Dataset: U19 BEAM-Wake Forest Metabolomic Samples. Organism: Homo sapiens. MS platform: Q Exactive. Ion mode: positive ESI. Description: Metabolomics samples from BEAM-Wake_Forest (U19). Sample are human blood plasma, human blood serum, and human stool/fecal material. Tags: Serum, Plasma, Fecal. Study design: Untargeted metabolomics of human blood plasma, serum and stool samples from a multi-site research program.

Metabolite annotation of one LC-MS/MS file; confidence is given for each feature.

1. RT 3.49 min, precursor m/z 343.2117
59.050 = 772 C3H7O+, 89.060 = 607 C4H9O2+, 123.081 = 750 C8H11O+, 125.096 = 688 C8H13O+, 127.112 = 874 C8H15O+, 155.107 = 898 C9H15O2+, 209.154 = 999 C13H21O2+, 291.195 = 633, 309.170 = 997 C17H25O5+, 309.206 = 622
What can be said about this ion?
Composition C18H31O6+; not identified further.

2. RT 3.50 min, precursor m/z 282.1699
81.070 = 436 C6H9+, 89.060 = 463, 95.086 = 466 C7H11+, 99.044 = 476 C5H7O2+, 107.086 = 429 C8H11+, 125.096 = 363 C8H13O+, 127.112 = 632 C8H15O+, 135.021 = 341, 165.091 = 371 C10H13O2+, 183.102 = 999 C10H15O3+
Annotation?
Composition C15H24NO4+; not identified further.

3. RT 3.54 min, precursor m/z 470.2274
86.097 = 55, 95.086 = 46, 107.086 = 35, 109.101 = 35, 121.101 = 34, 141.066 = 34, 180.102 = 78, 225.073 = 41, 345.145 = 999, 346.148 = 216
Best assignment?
Not annotated.
